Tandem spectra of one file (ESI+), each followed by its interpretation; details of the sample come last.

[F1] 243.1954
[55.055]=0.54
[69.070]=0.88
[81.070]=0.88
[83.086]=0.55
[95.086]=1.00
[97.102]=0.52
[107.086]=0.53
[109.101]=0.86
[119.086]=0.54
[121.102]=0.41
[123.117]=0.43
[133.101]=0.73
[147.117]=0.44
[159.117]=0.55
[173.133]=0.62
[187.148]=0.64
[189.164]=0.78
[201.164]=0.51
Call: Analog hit: FA 18:2;O | [M+H]+ | delta -54.0470 | -C4H6. That gives C14H26O3 ([M+H]+). The scaffold is a hypothesis. Elutes at 569 s.
Peak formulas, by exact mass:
  m/z 55.055 C4H7+
  m/z 69.070 C5H9+
  m/z 81.070 C6H9+
  m/z 83.086 C6H11+
  m/z 95.086 C7H11+
  m/z 97.102 C7H13+
  m/z 107.086 C8H11+
  m/z 109.101 C8H13+
  m/z 119.086 C9H11+
  m/z 121.102 C9H13+
  m/z 123.117 C9H15+
  m/z 133.101 C10H13+
  m/z 147.117 C11H15+ loss of C3H12O3
  m/z 159.117 C12H15+ loss of C2H12O3
  m/z 173.133 C13H17+ loss of CH10O3
  m/z 189.164 C14H21+ loss of 3 H2O

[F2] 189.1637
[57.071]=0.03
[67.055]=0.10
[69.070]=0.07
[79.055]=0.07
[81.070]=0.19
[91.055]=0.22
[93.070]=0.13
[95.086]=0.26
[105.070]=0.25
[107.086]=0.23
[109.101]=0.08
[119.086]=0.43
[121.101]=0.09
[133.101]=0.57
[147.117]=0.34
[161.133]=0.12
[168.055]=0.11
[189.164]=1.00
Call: Composition C14H21+; not identified further. May be an in-source fragment of F1. Elutes at 569 s.
Peak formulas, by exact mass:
  m/z 57.071 C4H9+
  m/z 67.055 C5H7+
  m/z 69.070 C5H9+
  m/z 79.055 C6H7+
  m/z 81.070 C6H9+
  m/z 91.055 C7H7+ loss of C7H14
  m/z 93.070 C7H9+ loss of C7H12
  m/z 95.086 C7H11+ loss of C7H10
  m/z 105.070 C8H9+ loss of C6H12
  m/z 107.086 C8H11+ loss of C6H10
  m/z 109.101 C8H13+ loss of C6H8
  m/z 119.086 C9H11+ loss of C5H10
  m/z 121.101 C9H13+ loss of C5H8
  m/z 133.101 C10H13+ loss of C4H8
  m/z 147.117 C11H15+ loss of C3H6
  m/z 161.133 C12H17+ loss of C2H4
  m/z 189.164 precursor

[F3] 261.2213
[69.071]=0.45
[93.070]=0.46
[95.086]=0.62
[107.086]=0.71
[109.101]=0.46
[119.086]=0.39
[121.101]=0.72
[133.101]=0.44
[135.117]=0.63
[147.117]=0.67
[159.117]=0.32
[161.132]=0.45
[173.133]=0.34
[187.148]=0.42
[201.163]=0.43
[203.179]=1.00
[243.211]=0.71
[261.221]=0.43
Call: Composition C18H29O+; not identified further. Elutes at 570 s.
Peak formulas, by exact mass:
  m/z 69.071 C5H9+
  m/z 93.070 C7H9+
  m/z 95.086 C7H11+
  m/z 107.086 C8H11+
  m/z 109.101 C8H13+
  m/z 119.086 C9H11+
  m/z 121.101 C9H13+
  m/z 133.101 C10H13+
  m/z 135.117 C10H15+
  m/z 147.117 C11H15+
  m/z 159.117 C12H15+
  m/z 161.132 C12H17+
  m/z 173.133 C13H17+ loss of C5H12O
  m/z 187.148 C14H19+ loss of C4H10O
  m/z 201.163 C15H21+ loss of C3H8O
  m/z 203.179 C15H23+ loss of C3H6O
  m/z 243.211 C18H27+ loss of H2O
  m/z 261.221 precursor

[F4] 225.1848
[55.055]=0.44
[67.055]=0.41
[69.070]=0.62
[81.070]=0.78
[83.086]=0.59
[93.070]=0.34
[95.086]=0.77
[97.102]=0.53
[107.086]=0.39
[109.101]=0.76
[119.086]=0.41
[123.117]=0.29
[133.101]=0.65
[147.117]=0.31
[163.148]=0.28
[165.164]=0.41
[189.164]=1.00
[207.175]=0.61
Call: Composition C14H25O2+; not identified further. Elutes at 570 s.
Peak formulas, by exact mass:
  m/z 55.055 C4H7+
  m/z 67.055 C5H7+
  m/z 69.070 C5H9+
  m/z 81.070 C6H9+
  m/z 83.086 C6H11+
  m/z 93.070 C7H9+
  m/z 95.086 C7H11+
  m/z 97.102 C7H13+
  m/z 107.086 C8H11+
  m/z 109.101 C8H13+
  m/z 119.086 C9H11+
  m/z 123.117 C9H15+
  m/z 147.117 C11H15+ loss of C3H10O2
  m/z 163.148 C12H19+ loss of C2H6O2
  m/z 165.164 C12H21+ loss of C2H4O2
  m/z 189.164 C14H21+ loss of 2 H2O
  m/z 207.175 C14H23O+ loss of H2O

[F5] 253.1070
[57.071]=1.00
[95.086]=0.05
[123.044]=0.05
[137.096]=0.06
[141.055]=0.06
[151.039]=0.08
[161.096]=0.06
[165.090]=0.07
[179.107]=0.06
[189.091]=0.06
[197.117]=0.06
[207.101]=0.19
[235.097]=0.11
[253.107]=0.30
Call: Likely formula C13H16O5 ([M+H]+, ion C13H17O5+). Elutes at 576 s.
Peak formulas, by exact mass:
  m/z 57.071 C4H9+
  m/z 95.086 C7H11+
  m/z 123.044 C7H7O2+
  m/z 137.096 C9H13O+
  m/z 141.055 C7H9O3+
  m/z 151.039 C8H7O3+
  m/z 161.096 C11H13O+ loss of C2H4O4
  m/z 165.090 C10H13O2+ loss of C3H4O3
  m/z 179.107 C11H15O2+ loss of C2H2O3
  m/z 189.091 C12H13O2+ loss of CH2O2 + H2O
  m/z 207.101 C12H15O3+ loss of CH2O2
  m/z 235.097 C13H15O4+ loss of H2O
  m/z 253.107 precursor

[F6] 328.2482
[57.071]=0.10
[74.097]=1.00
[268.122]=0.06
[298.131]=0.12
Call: Composition C18H34NO4+; not identified further. Elutes at 579 s.
Peak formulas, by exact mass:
  m/z 57.071 C4H9+
  m/z 74.097 C4H12N+

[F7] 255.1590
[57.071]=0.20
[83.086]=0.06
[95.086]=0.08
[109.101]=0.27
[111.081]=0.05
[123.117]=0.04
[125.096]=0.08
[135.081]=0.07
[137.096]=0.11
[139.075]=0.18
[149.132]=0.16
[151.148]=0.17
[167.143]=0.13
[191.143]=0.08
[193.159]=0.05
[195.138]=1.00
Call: Composition C14H23O4+; not identified further. Elutes at 580 s.
Peak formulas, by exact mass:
  m/z 57.071 C4H9+
  m/z 83.086 C6H11+
  m/z 95.086 C7H11+
  m/z 109.101 C8H13+
  m/z 111.081 C7H11O+
  m/z 123.117 C9H15+
  m/z 125.096 C8H13O+
  m/z 135.081 C9H11O+
  m/z 137.096 C9H13O+
  m/z 139.075 C8H11O2+
  m/z 149.132 C11H17+
  m/z 151.148 C11H19+
  m/z 167.143 C11H19O+ loss of C3H4O3
  m/z 191.143 C13H19O+ loss of CH2O2 + H2O
  m/z 193.159 C13H21O+ loss of CH2O3
  m/z 195.138 C12H19O2+ loss of C2H4O2

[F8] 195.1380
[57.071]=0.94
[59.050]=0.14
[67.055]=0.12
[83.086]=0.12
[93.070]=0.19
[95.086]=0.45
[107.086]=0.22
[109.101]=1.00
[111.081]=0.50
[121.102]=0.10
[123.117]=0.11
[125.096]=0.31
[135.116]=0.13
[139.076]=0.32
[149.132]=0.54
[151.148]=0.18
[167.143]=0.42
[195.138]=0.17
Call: Composition C12H19O2+; not identified further. Elutes at 581 s.
Peak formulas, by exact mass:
  m/z 57.071 C4H9+
  m/z 59.050 C3H7O+
  m/z 67.055 C5H7+
  m/z 83.086 C6H11+
  m/z 93.070 C7H9+
  m/z 95.086 C7H11+
  m/z 107.086 C8H11+ loss of C4H8O2
  m/z 109.101 C8H13+ loss of C4H6O2
  m/z 111.081 C7H11O+ loss of C5H8O
  m/z 121.102 C9H13+ loss of C3H6O2
  m/z 123.117 C9H15+ loss of C3H4O2
  m/z 125.096 C8H13O+ loss of C4H6O
  m/z 135.116 C10H15+ loss of C2H4O2
  m/z 139.076 C8H11O2+ loss of C4H8
  m/z 149.132 C11H17+ loss of CH2O2
  m/z 151.148 C11H19+ loss of CO2
  m/z 167.143 C11H19O+ loss of CO
  m/z 195.138 precursor

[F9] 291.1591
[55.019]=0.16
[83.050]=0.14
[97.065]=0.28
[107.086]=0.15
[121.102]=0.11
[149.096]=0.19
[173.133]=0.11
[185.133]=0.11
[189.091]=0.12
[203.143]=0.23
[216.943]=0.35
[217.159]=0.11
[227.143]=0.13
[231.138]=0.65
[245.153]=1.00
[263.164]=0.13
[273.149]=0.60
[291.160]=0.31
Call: Composition C17H23O4+; not identified further. Elutes at 598 s.
Peak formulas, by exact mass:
  m/z 55.019 C3H3O+
  m/z 83.050 C5H7O+
  m/z 97.065 C6H9O+
  m/z 107.086 C8H11+
  m/z 121.102 C9H13+
  m/z 149.096 C10H13O+
  m/z 173.133 C13H17+
  m/z 185.133 C14H17+
  m/z 189.091 C12H13O2+
  m/z 203.143 C14H19O+ loss of C3H4O3
  m/z 217.159 C15H21O+ loss of C2H2O3
  m/z 227.143 C16H19O+ loss of CH2O2 + H2O
  m/z 231.138 C15H19O2+ loss of C2H4O2
  m/z 245.153 C16H21O2+ loss of CH2O2
  m/z 273.149 C17H21O3+ loss of H2O
  m/z 291.160 precursor

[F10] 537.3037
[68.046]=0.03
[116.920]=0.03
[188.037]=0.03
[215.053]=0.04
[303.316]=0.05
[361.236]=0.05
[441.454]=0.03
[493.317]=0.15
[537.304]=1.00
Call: No confident match or formula. Elutes at 598 s.

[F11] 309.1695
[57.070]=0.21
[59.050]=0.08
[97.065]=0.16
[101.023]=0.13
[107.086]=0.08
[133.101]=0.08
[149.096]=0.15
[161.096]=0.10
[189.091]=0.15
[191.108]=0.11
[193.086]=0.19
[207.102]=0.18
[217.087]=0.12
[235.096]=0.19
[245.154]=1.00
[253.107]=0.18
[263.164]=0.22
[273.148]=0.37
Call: Composition C17H25O5+; not identified further. Elutes at 603 s.
Peak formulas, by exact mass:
  m/z 57.070 C4H9+
  m/z 59.050 C3H7O+
  m/z 97.065 C6H9O+
  m/z 101.023 C4H5O3+
  m/z 107.086 C8H11+
  m/z 133.101 C10H13+
  m/z 149.096 C10H13O+
  m/z 161.096 C11H13O+
  m/z 189.091 C12H13O2+
  m/z 191.108 C12H15O2+
  m/z 193.086 C11H13O3+
  m/z 207.102 C12H15O3+
  m/z 245.154 C16H21O2+ loss of CH2O2 + H2O
  m/z 263.164 C16H23O3+ loss of CH2O2
  m/z 273.148 C17H21O3+ loss of 2 H2O

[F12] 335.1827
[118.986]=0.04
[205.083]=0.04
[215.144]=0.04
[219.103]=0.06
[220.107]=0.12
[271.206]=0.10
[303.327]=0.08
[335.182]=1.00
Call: No confident match or formula. Elutes at 605 s.

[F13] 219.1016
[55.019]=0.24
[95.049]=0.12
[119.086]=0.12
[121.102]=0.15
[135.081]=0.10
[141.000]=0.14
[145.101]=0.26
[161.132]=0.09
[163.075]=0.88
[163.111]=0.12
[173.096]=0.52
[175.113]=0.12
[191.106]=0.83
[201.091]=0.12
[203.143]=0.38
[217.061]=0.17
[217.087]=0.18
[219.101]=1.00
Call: Composition C13H15O3+; not identified further. Elutes at 607 s.
Peak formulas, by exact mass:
  m/z 55.019 C3H3O+
  m/z 95.049 C6H7O+
  m/z 119.086 C9H11+
  m/z 121.102 C9H13+ loss of C4H2O3
  m/z 135.081 C9H11O+ loss of C4H4O2
  m/z 145.101 C11H13+ loss of C2H2O3
  m/z 163.075 C10H11O2+ loss of C3H4O
  m/z 163.111 C11H15O+ loss of C2O2
  m/z 173.096 C12H13O+ loss of CH2O2
  m/z 175.113 C12H15O+ loss of CO2
  m/z 191.106 C12H15O2+ loss of CO
  m/z 201.091 C13H13O2+ loss of H2O
  m/z 219.101 precursor

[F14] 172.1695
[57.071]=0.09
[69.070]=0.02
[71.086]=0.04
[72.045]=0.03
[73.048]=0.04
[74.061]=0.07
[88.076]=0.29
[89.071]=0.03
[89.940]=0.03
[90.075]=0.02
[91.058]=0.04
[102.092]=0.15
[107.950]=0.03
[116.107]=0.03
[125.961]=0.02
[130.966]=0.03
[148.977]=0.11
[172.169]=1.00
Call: Likely formula C10H21NO ([M+H]+, ion C10H22NO+). Elutes at 609 s.
Peak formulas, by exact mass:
  m/z 57.071 C4H9+
  m/z 69.070 C5H9+
  m/z 71.086 C5H11+
  m/z 72.045 C3H6NO+
  m/z 74.061 C3H8NO+ loss of C7H14
  m/z 88.076 C4H10NO+ loss of C6H12
  m/z 102.092 C5H12NO+ loss of C5H10
  m/z 116.107 C6H14NO+ loss of C4H8
  m/z 172.169 precursor
Structure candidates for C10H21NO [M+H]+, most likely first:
  Decanamide, CCCCCCCCCC(N)=O, p=0.49
  something else, p=0.51

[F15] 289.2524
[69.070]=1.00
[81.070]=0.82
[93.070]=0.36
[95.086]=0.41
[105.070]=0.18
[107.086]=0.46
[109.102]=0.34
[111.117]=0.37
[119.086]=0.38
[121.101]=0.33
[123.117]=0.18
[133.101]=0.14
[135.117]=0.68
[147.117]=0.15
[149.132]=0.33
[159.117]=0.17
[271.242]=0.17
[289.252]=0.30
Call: Composition C20H33O+; not identified further. Elutes at 610 s.
Peak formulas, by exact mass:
  m/z 69.070 C5H9+
  m/z 81.070 C6H9+
  m/z 93.070 C7H9+
  m/z 95.086 C7H11+
  m/z 105.070 C8H9+
  m/z 107.086 C8H11+
  m/z 109.102 C8H13+
  m/z 111.117 C8H15+
  m/z 119.086 C9H11+
  m/z 121.101 C9H13+
  m/z 123.117 C9H15+
  m/z 133.101 C10H13+
  m/z 135.117 C10H15+
  m/z 147.117 C11H15+
  m/z 149.132 C11H17+
  m/z 159.117 C12H15+
  m/z 271.242 C20H31+ loss of H2O
  m/z 289.252 precursor

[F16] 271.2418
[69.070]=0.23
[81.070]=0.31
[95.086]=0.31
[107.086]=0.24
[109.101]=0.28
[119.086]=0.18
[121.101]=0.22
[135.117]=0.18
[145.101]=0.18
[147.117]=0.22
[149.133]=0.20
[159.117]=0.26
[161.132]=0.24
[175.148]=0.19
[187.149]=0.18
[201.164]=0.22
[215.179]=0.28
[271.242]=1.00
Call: Composition C20H31+; not identified further. Elutes at 610 s.
Peak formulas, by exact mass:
  m/z 69.070 C5H9+
  m/z 81.070 C6H9+
  m/z 95.086 C7H11+
  m/z 107.086 C8H11+
  m/z 109.101 C8H13+
  m/z 119.086 C9H11+
  m/z 121.101 C9H13+
  m/z 135.117 C10H15+
  m/z 145.101 C11H13+
  m/z 147.117 C11H15+
  m/z 149.133 C11H17+
  m/z 159.117 C12H15+
  m/z 161.132 C12H17+
  m/z 175.148 C13H19+ loss of C7H12
  m/z 187.149 C14H19+ loss of C6H12
  m/z 201.164 C15H21+ loss of C5H10
  m/z 271.242 precursor

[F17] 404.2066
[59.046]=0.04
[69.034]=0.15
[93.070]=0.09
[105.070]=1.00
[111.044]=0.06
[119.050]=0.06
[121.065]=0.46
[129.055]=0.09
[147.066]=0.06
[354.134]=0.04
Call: Likely formula C22H26O6 ([M+NH4]+, ion C22H30NO6+). Elutes at 612 s.
Peak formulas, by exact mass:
  m/z 69.034 C4H5O+
  m/z 93.070 C7H9+
  m/z 105.070 C8H9+
  m/z 111.044 C6H7O2+
  m/z 119.050 C8H7O+
  m/z 121.065 C8H9O+
  m/z 129.055 C6H9O3+
  m/z 147.066 C6H11O4+
Structure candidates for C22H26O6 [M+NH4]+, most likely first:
  Cc1ccc(C2OC3COC(c4ccc(C)cc4)OC3C(C(O)CO)O2)cc1, p=0.47
  Cc1ccc(C2OCC(C(O)C(O)C3COC(c4ccc(C)cc4)O3)O2)cc1, p=0.09
  Cc1ccccc1C1OC2COC(c3ccccc3C)OC2C(C(O)CO)O1, p=0.04
  Cc1ccc(C2OCC(C3OC(c4ccc(C)cc4)OC3C(O)CO)O2)cc1, p=0.03
  something else, p=0.37

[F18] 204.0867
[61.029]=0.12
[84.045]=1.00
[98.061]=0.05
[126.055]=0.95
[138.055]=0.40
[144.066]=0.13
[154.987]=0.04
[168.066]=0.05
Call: Composition C8H14NO5+; not identified further. Likely class: Organooxygen compounds. Elutes at 616 s.
Peak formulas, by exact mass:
  m/z 61.029 C2H5O2+
  m/z 84.045 C4H6NO+
  m/z 98.061 C5H8NO+
  m/z 126.055 C6H8NO2+ loss of C2H6O3
  m/z 138.055 C7H8NO2+ loss of CH6O3
  m/z 144.066 C6H10NO3+ loss of C2H4O2
  m/z 168.066 C8H10NO3+ loss of 2 H2O

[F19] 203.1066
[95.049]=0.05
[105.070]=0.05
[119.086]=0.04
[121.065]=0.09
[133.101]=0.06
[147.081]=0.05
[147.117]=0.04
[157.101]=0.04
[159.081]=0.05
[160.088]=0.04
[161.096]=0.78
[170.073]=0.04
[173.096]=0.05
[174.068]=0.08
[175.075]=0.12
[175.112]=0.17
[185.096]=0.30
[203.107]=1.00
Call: Composition C13H15O2+; not identified further. Elutes at 619 s.
Peak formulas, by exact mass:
  m/z 95.049 C6H7O+
  m/z 105.070 C8H9+ loss of C5H6O2
  m/z 119.086 C9H11+ loss of C4H4O2
  m/z 121.065 C8H9O+ loss of C5H6O
  m/z 133.101 C10H13+ loss of C3H2O2
  m/z 147.081 C10H11O+ loss of C3H4O
  m/z 147.117 C11H15+ loss of C2O2
  m/z 157.101 C12H13+ loss of CH2O2
  m/z 159.081 C11H11O+ loss of C2H4O
  m/z 161.096 C11H13O+ loss of C2H2O
  m/z 173.096 C12H13O+ loss of CH2O
  m/z 174.068 C11H10O2+•
  m/z 175.075 C11H11O2+ loss of C2H4
  m/z 175.112 C12H15O+ loss of CO
  m/z 185.096 C13H13O+ loss of H2O
  m/z 203.107 precursor

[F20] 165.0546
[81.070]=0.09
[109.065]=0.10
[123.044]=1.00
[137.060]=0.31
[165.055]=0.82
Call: Composition C9H9O3+; not identified further. Elutes at 620 s.
Peak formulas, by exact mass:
  m/z 81.070 C6H9+ loss of C3O3
  m/z 109.065 C7H9O+ loss of C2O2
  m/z 123.044 C7H7O2+ loss of C2H2O
  m/z 137.060 C8H9O2+ loss of CO
  m/z 165.055 precursor

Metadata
Organism or sample type: Desmonostoc sp. PCC 7906
MS platform: Q Exactive HF
Study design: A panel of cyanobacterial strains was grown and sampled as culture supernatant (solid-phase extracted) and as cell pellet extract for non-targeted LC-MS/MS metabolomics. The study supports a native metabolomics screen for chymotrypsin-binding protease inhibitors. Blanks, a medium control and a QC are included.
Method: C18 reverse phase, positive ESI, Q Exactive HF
Material: culture supernatant (SPE)
Extract: solid-phase extraction of supernatant
Study: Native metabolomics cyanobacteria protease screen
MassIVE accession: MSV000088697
